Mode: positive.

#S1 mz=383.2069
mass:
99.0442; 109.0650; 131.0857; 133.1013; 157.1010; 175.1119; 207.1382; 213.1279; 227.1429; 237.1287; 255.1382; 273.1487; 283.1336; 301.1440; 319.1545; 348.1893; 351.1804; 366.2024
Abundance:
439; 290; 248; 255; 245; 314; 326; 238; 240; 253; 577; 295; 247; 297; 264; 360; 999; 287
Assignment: Likely formula C20H30O7 ([M+H]+, ion C20H31O7+). Estimated probability 0.91. Elutes at 458 s.
Peak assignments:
  99.0442 C5H7O2+
  109.0650 C7H9O+
  131.0857 C10H11+
  133.1013 C10H13+
  157.1010 C12H13+
  175.1119 C12H15O+
  207.1382 C13H19O2+
  255.1382 C17H19O2+
  273.1487 C17H21O3+
  283.1336 C18H19O3+
  301.1440 C18H21O4+ loss of C2H10O3
  319.1545 C18H23O5+ loss of C2H8O2
  351.1804 C19H27O6+ loss of CH4O

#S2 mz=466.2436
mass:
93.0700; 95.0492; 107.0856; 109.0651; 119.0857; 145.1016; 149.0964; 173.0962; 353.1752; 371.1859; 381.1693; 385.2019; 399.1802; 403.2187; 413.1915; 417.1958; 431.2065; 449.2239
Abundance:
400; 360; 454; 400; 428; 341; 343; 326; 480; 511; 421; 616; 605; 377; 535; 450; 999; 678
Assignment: Likely formula C24H32O8 ([M+NH4]+, ion C24H36NO8+). Estimated probability 0.93. Elutes at 468 s.
Peak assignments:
  93.0700 C7H9+
  95.0492 C6H7O+
  107.0856 C8H11+
  109.0651 C7H9O+
  119.0857 C9H11+
  145.1016 C11H13+
  149.0964 C10H13O+
  173.0962 C12H13O+
  353.1752 C22H25O4+
  371.1859 C22H27O5+ loss of C2H9NO3
  381.1693 C23H25O5+ loss of CH11NO3
  385.2019 C23H29O5+ loss of CH7NO3
  399.1802 C23H27O6+ loss of CH9NO2
  431.2065 C24H31O7+ loss of H2O + NH3

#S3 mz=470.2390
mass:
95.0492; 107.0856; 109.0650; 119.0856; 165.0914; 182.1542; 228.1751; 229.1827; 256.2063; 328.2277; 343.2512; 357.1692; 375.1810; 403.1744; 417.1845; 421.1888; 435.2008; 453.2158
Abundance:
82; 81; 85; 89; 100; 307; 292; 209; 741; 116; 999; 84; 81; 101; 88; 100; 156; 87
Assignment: Composition C23H36NO9+; not identified further. Estimated probability 0.99. Elutes at 457 s.
Peak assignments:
  95.0492 C6H7O+
  107.0856 C8H11+
  109.0650 C7H9O+
  119.0856 C9H11+
  165.0914 C10H13O2+
  182.1542 C11H20NO+
  228.1751 C16H22N+
  229.1827 C16H23N+•
  256.2063 C18H26N+
  328.2277 C21H30NO2+
  357.1692 C21H25O5+
  375.1810 C21H27O6+ loss of C2H9NO3
  403.1744 C22H27O7+ loss of CH9NO2
  435.2008 C23H31O8+ loss of H2O + NH3

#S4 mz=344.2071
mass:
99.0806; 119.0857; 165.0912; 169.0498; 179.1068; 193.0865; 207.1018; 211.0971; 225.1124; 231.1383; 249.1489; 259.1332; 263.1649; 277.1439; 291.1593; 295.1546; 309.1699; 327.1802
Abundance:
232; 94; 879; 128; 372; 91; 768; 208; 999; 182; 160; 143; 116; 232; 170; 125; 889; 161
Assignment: Likely formula C17H26O6 ([M+NH4]+, ion C17H30NO6+). Estimated probability 0.97. Elutes at 462 s.
Peak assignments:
  99.0806 C6H11O+
  119.0857 C9H11+
  165.0912 C10H13O2+
  169.0498 C8H9O4+
  179.1068 C11H15O2+
  211.0971 C11H15O4+
  225.1124 C12H17O4+
  231.1383 C15H19O2+
  249.1489 C15H21O3+ loss of C2H9NO3
  259.1332 C16H19O3+ loss of CH11NO3
  263.1649 C16H23O3+ loss of CH7NO3
  277.1439 C16H21O4+ loss of CH9NO2
  291.1593 C17H23O4+ loss of 2 H2O + NH3
  295.1546 C16H23O5+ loss of CH7NO
  309.1699 C17H25O5+ loss of H2O + NH3
  327.1802 C17H27O6+ loss of NH3

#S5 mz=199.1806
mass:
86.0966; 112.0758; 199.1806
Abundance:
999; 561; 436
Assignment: Composition C11H23N2O+; not identified further. Estimated probability 0.99. Elutes at 468 s.
Peak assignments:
  86.0966 C5H12N+
  112.0758 C6H10NO+ loss of C5H13N
  199.1806 C11H23N2O+ precursor

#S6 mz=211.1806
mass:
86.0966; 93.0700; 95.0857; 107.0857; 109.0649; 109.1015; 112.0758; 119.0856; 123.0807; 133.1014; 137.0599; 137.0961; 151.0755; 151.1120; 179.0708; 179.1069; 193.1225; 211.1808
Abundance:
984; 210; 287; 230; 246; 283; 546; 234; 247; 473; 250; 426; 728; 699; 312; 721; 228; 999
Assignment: Likely formula C12H22N2O ([M+H]+, ion C12H23N2O+). Estimated probability 0.94. Elutes at 462 s.
Peak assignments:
  86.0966 C5H12N+
  93.0700 C7H9+
  95.0857 C7H11+
  107.0857 C8H11+
  109.0649 C7H9O+
  109.1015 C8H13+
  112.0758 C6H10NO+ loss of C6H13N
  119.0856 C9H11+ loss of C3H12N2O
  123.0807 C8H11O+ loss of C4H12N2
  133.1014 C10H13+ loss of C2H10N2O
  137.0961 C9H13O+ loss of C3H10N2
  151.1120 C10H15O+ loss of C2H8N2
  211.1808 C12H23N2O+ precursor
Chance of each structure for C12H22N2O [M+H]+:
  N-cyclohexylpiperidine-1-carboxamide, O=C(NC1CCCCC1)N1CCCCC1 0.27
  not listed 0.73

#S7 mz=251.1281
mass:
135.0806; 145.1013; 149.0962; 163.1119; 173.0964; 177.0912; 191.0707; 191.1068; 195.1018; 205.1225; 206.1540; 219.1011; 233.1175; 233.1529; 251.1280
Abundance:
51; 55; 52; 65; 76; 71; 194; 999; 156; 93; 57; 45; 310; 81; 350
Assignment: Composition C14H19O4+; not identified further. Estimated probability 1.00. Elutes at 469 s.
Peak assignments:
  135.0806 C9H11O+
  145.1013 C11H13+
  149.0962 C10H13O+
  163.1119 C11H15O+ loss of C3H4O3
  173.0964 C12H13O+ loss of C2H6O3
  177.0912 C11H13O2+ loss of C3H6O2
  191.0707 C11H11O3+ loss of C3H8O
  191.1068 C12H15O2+ loss of C2H4O2
  195.1018 C11H15O3+ loss of C3H4O
  205.1225 C13H17O2+ loss of CH2O2
  219.1011 C13H15O3+ loss of CH4O
  233.1175 C14H17O3+ loss of H2O
  251.1280 C14H19O4+ precursor

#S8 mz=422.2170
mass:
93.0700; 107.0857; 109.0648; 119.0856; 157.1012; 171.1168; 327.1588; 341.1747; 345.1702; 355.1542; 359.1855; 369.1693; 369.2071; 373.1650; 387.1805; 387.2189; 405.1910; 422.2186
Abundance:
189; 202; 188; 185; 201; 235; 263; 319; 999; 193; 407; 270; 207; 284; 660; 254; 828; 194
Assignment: Likely formula C22H28O7 ([M+NH4]+, ion C22H32NO7+). Estimated probability 0.93. Elutes at 463 s.
Peak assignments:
  93.0700 C7H9+
  107.0857 C8H11+
  109.0648 C7H9O+
  119.0856 C9H11+
  157.1012 C12H13+
  171.1168 C13H15+
  327.1588 C20H23O4+ loss of C2H9NO3
  341.1747 C21H25O4+ loss of CH7NO3
  345.1702 C20H25O5+ loss of C2H7NO2
  355.1542 C21H23O5+ loss of CH9NO2
  359.1855 C21H27O5+ loss of CH5NO2
  369.1693 C22H25O5+ loss of 2 H2O + NH3
  373.1650 C21H25O6+ loss of CH7NO
  387.1805 C22H27O6+ loss of H2O + NH3
  405.1910 C22H29O7+ loss of NH3
  422.2186 C22H32NO7+ precursor

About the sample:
Source given for the study: Ocean Environmental Samples
Acquired on: Q Exactive
Method: Q Exactive LC-MS
Study: 220420 PlumesBlooms EnvMetabOrbi
